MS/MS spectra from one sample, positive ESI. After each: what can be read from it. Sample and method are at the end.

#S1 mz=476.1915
70.0655:3 85.0285:4[C4H5O2+] 121.0649:16[C8H9O+] 145.0285:16[C9H5O2+] 177.0548:100[C10H9O3+] 314.1389:64[C18H20NO4+]
What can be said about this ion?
Ion formula C24H30NO9+; adduct and structure open. Likely class: Organooxygen compounds. It comes off at 384 s.

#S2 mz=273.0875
72.0811:23 86.0966:23 114.0915:35 130.0651:24[C9H8N+] 132.0807:14[C9H10N+] 132.1020:20 159.0918:76[C10H11N2+] 168.0808:13[C12H10N+] 170.0602:32[C11H8NO+] 184.0758:31[C12H10NO+ loss of C2H3NO3] 185.0711:41[C11H9N2O+ loss of C3H4O3] 187.0867:33[C11H11N2O+ loss of C3H2O3] 188.0705:14[C11H10NO2+ loss of C3H3NO2] 196.1126:14 200.0709:26[C12H10NO2+ loss of C2H3NO2] 201.1024:19[C12H13N2O+ loss of C2O3] 227.0817:90[C13H11N2O2+ loss of CH2O2] 231.0770:17[C12H11N2O3+ loss of C2H2O] 245.0922:100[C13H13N2O3+ loss of CO] 255.0768:19[C14H11N2O3+ loss of H2O] 256.1333:47 273.0879:30[precursor]
Identity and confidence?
Formula only (level 4): C14H12N2O4, [M+H]+. It comes off at 384 s.

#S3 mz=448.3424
70.0656:20[C4H8N+] 72.0812:5[C4H10N+] 84.0447:3 86.0966:9[C5H12N+] 100.0760:6[C5H10NO+] 116.0711:3 120.0810:4 121.0647:3 128.0709:3 145.1014:3 147.0443:5[C9H7O2+] 148.0470:3 156.1020:5[C8H14NO2+] 161.1326:16[C12H17+] 165.0916:3 255.2113:16[C19H27+] 273.2214:37[C19H29O+] 291.1945:3 309.2071:3 383.2943:6[C26H39O2+ loss of CH7NO2] 430.3319:100[C27H44NO3+ loss of H2O] 448.3430:49[precursor]
Which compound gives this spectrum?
Ion formula C27H46NO4+; adduct and structure open. Likely class: Steroids and steroid derivatives. It comes off at 384 s.

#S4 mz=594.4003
61.0289:6[C2H5O2+] 70.0655:62[C4H8N+] 84.0446:7[C4H6NO+] 85.0286:6[C4H5O2+] 86.0966:17[C5H12N+] 91.0391:7[C3H7O3+] 95.0855:11[C7H11+] 98.0964:10[C6H12N+] 112.1120:7[C7H14N+] 120.0808:9[C8H10N+] 123.0806:5[C8H11O+] 126.1278:6[C8H16N+] 136.0758:6[C8H10NO+] 140.1071:62[C8H14NO+] 161.1324:9[C12H17+] 162.1279:100[C11H16N+] 163.1124:7[C11H15O+] 166.1229:6[C10H16NO+] 245.1129:39 255.2104:12[C19H27+] 576.3893:20[C33H54NO7+ loss of H2O] 594.4006:92[precursor]
Identity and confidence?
C33H56NO8+; most likely C33H55NO8 as [M+H]+. No structure assigned. Likely class: Steroids and steroid derivatives. It comes off at 385 s.

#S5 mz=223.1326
67.0546:9[C5H7+] 79.0544:9[C6H7+] 81.0337:13 81.0701:11[C6H9+] 91.0544:6[C7H7+] 93.0698:8[C7H9+] 95.0493:13[C6H7O+] 95.0856:6[C7H11+] 107.0494:8 107.0854:6[C8H11+] 109.0649:33[C7H9O+] 117.0698:8[C9H9+] 121.0650:8[C8H9O+] 131.0857:9[C10H11+ loss of C3H8O3] 133.1012:5[C10H13+ loss of C3H6O3] 145.1012:12[C11H13+ loss of C2H6O3] 159.1170:16[C12H15+ loss of CH2O2 + H2O] 169.1014:10[C13H13+ loss of 3 H2O] 177.1272:7[C12H17O+ loss of CH2O2] 187.1118:11[C13H15O+ loss of 2 H2O] 205.1227:8[C13H17O2+ loss of H2O] 223.1330:100[precursor]
What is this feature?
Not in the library, but it fragments like Rupestonic acid (C=C(C(=O)O)C1CCC(C)C2CC(=O)C(C)=C2C1) offset by -26.0157 = -C2H2. (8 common, 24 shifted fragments) Ion C13H19O3+, neutral C13H18O3. The link is tentative. It comes off at 387 s.

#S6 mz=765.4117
70.0655:100[C4H8N+] 84.0447:3 86.0966:55[C5H12N+] 98.0603:8[C5H8NO+] 120.0807:3 126.0551:10[C6H8NO2+] 167.1181:6[C9H15N2O+] 183.1493:27[C10H19N2O+] 195.1124:7[C10H15N2O2+] 211.1449:11[C11H19N2O2+] 226.0829:3 229.1549:3 233.1491:3 280.2029:18[C15H26N3O2+] 308.1960:13 311.1720:8 326.2065:3 330.2012:8 339.1650:5[C14H27O9+] 409.2467:3 427.2555:45 436.2239:4
What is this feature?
C35H57N8O11+; most likely C35H56N8O11 as [M+H]+. No structure assigned. It comes off at 388 s.

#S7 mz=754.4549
70.0655:100[C4H8N+] 72.0810:13[C4H10N+] 79.0273:3 84.0445:3 86.0965:13[C5H12N+] 98.0602:7[C5H8NO+] 120.0808:6[C8H10N+] 126.0551:11[C6H8NO2+] 169.1335:57[C9H17N2O+] 171.1478:3 195.1131:7[C10H15N2O2+] 197.1285:75[C10H17N2O2+] 263.1392:54[C14H19N2O3+] 296.1969:36[C15H26N3O3+] 301.0369:3 329.0025:3 360.1922:73 394.8423:3 395.2662:8[C20H35N4O4+] 410.6687:3 515.3387:3 554.6943:3
Annotation?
C39H60N7O8+; most likely C39H59N7O8 as [M+H]+. No structure assigned. Likely class: Polypeptides. It comes off at 397 s.
Structure candidates for C39H59N7O8 [M+H]+, most likely first: CC(C)C(NC(=O)C1CCCN1)C(=O)NC(C(=O)NC(C(=O)N1CCCC1C(=O)N1CCCC1C(=O)NC(Cc1ccccc1)C(=O)O)C(C)C)C(C)C (in silico): 0.08; CC(C)C(N)C(=O)N1CCCC1C(=O)NC(C(=O)NC(C(=O)N1CCCC1C(=O)N1CCCC1C(=O)NC(Cc1ccccc1)C(=O)O)C(C)C)C(C)C (in silico): 0.04; none of these: 0.88

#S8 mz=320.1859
69.0340:5 69.0702:6[C5H9+] 70.0656:4 86.0966:100[C5H12N+] 91.0542:5[C7H7+] 105.0700:11[C8H9+] 119.0857:19 130.0654:5 132.1019:30[C6H14NO2+] 133.1011:12 143.0856:11 145.1012:7 147.0805:39[C10H11O+] 161.0963:63[C11H13O+] 163.1117:15 189.0909:45[C12H13O2+] 206.1179:4 206.1546:4 218.1179:5 220.1337:6 274.1803:59[C17H24NO2+ loss of CH2O2] 320.1858:32[precursor]
What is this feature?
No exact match. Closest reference: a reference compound, CCC(C)C(NC(=O)CCc1ccccc1)C(=O)O ([M+H]+ 264.1594), shifted by +56.0262 (+C3H4O). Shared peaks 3, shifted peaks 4. That gives C18H25NO4 ([M+H]+). Treat the relationship as a lead only. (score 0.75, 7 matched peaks). It comes off at 398 s.

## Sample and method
Source: Bacteroides thetaiotaomicron
MS platform: Q Exactive
Sample metadata: extract: C18 SPE, methanol-water (1:1); time: 72 h; strain: VPI-5482; medium: PSB; treatment: Tomato extract; method: C18 reverse phase, positive mode, Q Exactive
Project: Bacteroides thetaiotaomicron and burger ingredients
Keywords: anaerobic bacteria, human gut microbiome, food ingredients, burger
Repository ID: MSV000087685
